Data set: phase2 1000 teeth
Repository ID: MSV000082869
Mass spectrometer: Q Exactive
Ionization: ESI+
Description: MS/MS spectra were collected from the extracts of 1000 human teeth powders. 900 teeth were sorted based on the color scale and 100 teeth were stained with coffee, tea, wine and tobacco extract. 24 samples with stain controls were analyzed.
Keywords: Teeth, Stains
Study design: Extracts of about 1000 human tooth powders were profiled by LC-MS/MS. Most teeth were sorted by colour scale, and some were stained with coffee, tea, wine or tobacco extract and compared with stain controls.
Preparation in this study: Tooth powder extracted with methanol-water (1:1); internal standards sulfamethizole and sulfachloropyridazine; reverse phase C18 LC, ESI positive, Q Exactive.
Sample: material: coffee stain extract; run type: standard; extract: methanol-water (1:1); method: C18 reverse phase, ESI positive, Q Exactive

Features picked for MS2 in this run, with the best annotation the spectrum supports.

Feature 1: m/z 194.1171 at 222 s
BIG PEAKS [>20%]: 134.0598 [C8H8NO+ (C3H8O lost)] 176.1068 [C11H14NO+ (H2O lost)] 194.1172 [C11H16NO2+ (precursor)]
MID-SIZE PEAKS [5-20%]: 138.0548 [C7H8NO2+ (C4H8 lost)]
SMALL PEAKS [<5%]: 96.0442 [C5H6NO+ (C6H10O lost)] 98.0599 [C5H8NO+ (C6H8O lost)] 106.0650 108.0442 [C6H6NO+ (C5H10O lost)] 122.0598 [C7H8NO+ (C4H8O lost)] 124.0393 [C6H6NO2+ (C5H10 lost)] 126.0548 [C6H8NO2+ (C5H8 lost)] 133.0520 [C8H7NO+•] 135.0438 [C8H7O2+ (C3H9N lost)] 147.0676 [C9H9NO+•] 148.0752 [C9H10NO+ (C2H6O lost)] 151.0624 161.0833 [C10H11NO+•] 177.0908
ID: Ion C11H16NO2+, likely [M+H]+ of C11H15NO2; structure open. Confidence 0.95.

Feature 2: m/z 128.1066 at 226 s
BIG PEAKS [>20%]: 100.0755 [C5H10NO+ (C2H4 lost)] 128.1068 [C7H14NO+ (precursor)]
MID-SIZE PEAKS [5-20%]: 86.0600 [C4H8NO+ (C3H6 lost)]
SMALL PEAKS [<5%]: 82.0651 [C5H8N+ (C2H6O lost)] 84.0808 [C5H10N+ (C2H4O lost)] 110.0599 110.0962 [C7H12N+ (H2O lost)]
ID: Ion formula C7H14NO+; adduct and structure open. Confidence 1.00.

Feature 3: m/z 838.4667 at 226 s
BIG PEAKS [>20%]: 612.2996 725.3839 838.4675 [C41H65N7NaO10+ (precursor)]
MID-SIZE PEAKS [5-20%]: 86.0963 [C5H12N+] 378.1992 495.2570 541.2620 566.2958 679.3769
SMALL PEAKS [<5%]: 120.0809 [C8H10N+] 173.0928 [C10H14NaO+] 184.1335 [C10H18NO2+] 229.1539 [C11H21N2O3+] 298.1649 308.1488 326.1605 327.1633 332.1954 [C18H26N3O3+] 360.1912 388.1850 501.2701 523.2532 553.3430
ID: Ion C41H65N7NaO10+, likely [M+Na]+ of C41H65N7O10; structure open. Confidence 0.98.

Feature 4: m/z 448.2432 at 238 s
BIG PEAKS [>20%]: 120.0806 [C8H10N+] 166.0861 [C9H12NO2+]
MID-SIZE PEAKS [5-20%]: 116.0704 [C5H10NO2+] 148.1118 [C10H14N+] 176.1069 [C11H14NO+] 184.1329 [C10H18NO2+] 237.1229 [C12H17N2O3+]
SMALL PEAKS [<5%]: 86.0964 118.0861 [C5H12NO2+] 283.1644 [C14H23N2O4+]
ID: Ion C23H34N3O6+, likely [M+H]+ of C23H33N3O6; structure open. Class: Carboxylic acids and derivatives. Confidence 0.95.

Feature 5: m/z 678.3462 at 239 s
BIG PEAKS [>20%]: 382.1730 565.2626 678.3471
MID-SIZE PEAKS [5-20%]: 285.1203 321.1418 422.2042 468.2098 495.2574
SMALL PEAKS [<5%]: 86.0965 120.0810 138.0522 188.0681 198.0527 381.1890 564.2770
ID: No confident match or formula.

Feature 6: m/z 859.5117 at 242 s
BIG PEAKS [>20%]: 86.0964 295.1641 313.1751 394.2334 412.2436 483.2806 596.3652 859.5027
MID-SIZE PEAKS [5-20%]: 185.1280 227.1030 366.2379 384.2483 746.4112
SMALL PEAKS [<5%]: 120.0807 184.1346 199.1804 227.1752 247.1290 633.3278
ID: Unknown.

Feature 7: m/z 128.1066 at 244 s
BIG PEAKS [>20%]: 100.0755 [C5H10NO+ (C2H4 lost)] 128.1068 [C7H14NO+ (precursor)]
MID-SIZE PEAKS [5-20%]: 86.0600 [C4H8NO+ (C3H6 lost)]
SMALL PEAKS [<5%]: 82.0652 [C5H8N+ (C2H6O lost)] 84.0807 [C5H10N+ (C2H4O lost)] 110.0601 110.0963 [C7H12N+ (H2O lost)]
ID: Ion formula C7H14NO+; adduct and structure open. Confidence 1.00.

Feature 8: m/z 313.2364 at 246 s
BIG PEAKS [>20%]: 79.0543 [C6H7+] 81.0699 [C6H9+] 83.0856 [C6H11+] 85.1011 [C6H13+] 91.0541 [C7H7+] 93.0698 [C7H9+] 95.0854 [C7H11+] 97.1011 [C7H13+] 105.0697 [C8H9+] 107.0853 [C8H11+] 109.1011 [C8H13+] 113.0959 [C7H13O+] 119.0854 [C9H11+] 121.1010 [C9H13+] 125.0960 [C8H13O+] 133.1010 [C10H13+] 135.1166 [C10H15+] 139.1114 [C9H15O+] 147.1166 [C11H15+] 149.1325 [C11H17+] 259.2051 [C18H27O+ (3 H2O lost)] 277.2155 [C18H29O2+ (2 H2O lost)] 295.2259 [C18H31O3+ (H2O lost)]
MID-SIZE PEAKS [5-20%]: 83.0492 [C5H7O+] 95.0491 [C6H7O+] 97.0647 [C6H9O+] 99.0803 [C6H11O+] 111.0802 [C7H11O+] 123.1169 [C9H15+] 131.0852 [C10H11+] 145.1010 [C11H13+] 149.0962 [C10H13O+] 159.1165 [C12H15+] 161.1323 [C12H17+] 165.1273 [C11H17O+] 173.1321
ID: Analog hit: FA 18:2;O3 | [M+H-H2O]+ | delta +2.0157 | +H2. That gives C18H33O4+. Suggests two more hydrogens (a reduced form). The link is tentative.

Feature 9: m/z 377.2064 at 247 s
BIG PEAKS [>20%]: 120.0805 [C8H10N+] 166.0860 [C9H12NO2+]
MID-SIZE PEAKS [5-20%]: 184.1329 [C10H18NO2+]
SMALL PEAKS [<5%]: 85.0647
ID: Ion C20H29N2O5+, likely [M+H]+ of C20H28N2O5; structure open. Class: Carboxylic acids and derivatives. Confidence 0.98.

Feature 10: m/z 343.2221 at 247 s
BIG PEAKS [>20%]: 86.0964 [C5H12N+] 118.0860 [C5H12NO2+] 132.1017 [C6H14NO2+]
MID-SIZE PEAKS [5-20%]: 85.0648 [C5H9O+] 184.1329 [C10H18NO2+] 198.1486 [C11H20NO2+] 298.1623 326.1561
SMALL PEAKS [<5%]: 151.0750 [C9H11O2+] 270.1669
ID: Ion C17H31N2O5+, likely [M+H]+ of C17H30N2O5; structure open. Class: Carboxylic acids and derivatives. Confidence 0.98.
Candidates for C17H30N2O5 [M+H]+, with the chance of each: CC(C)CC(=O)C(=O)NC(CC(C)C)C(=O)NC(C(=O)O)C(C)C (in silico) 0.07; CCC(C)C(=O)C(=O)NC(CC(C)C)C(=O)NC(C(=O)O)C(C)C (in silico) 0.03; not listed 0.90

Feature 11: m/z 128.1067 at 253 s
BIG PEAKS [>20%]: 100.0755 [C5H10NO+ (C2H4 lost)] 128.1068 [C7H14NO+ (precursor)]
MID-SIZE PEAKS [5-20%]: 86.0600 [C4H8NO+ (C3H6 lost)]
SMALL PEAKS [<5%]: 82.0652 [C5H8N+ (C2H6O lost)] 84.0807 [C5H10N+ (C2H4O lost)] 110.0601 110.0963 [C7H12N+ (H2O lost)]
ID: Ion formula C7H14NO+; adduct and structure open. Confidence 1.00.

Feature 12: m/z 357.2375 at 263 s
BIG PEAKS [>20%]: 86.0964 [C5H12N+] 132.1016 [C6H14NO2+]
MID-SIZE PEAKS [5-20%]: 198.1484 [C11H20NO2+]
SMALL PEAKS [<5%]: 85.0647 [C5H9O+]
ID: Ion C18H33N2O5+, likely [M+H]+ of C18H32N2O5; structure open. Class: Carboxylic acids and derivatives. Confidence 0.99.
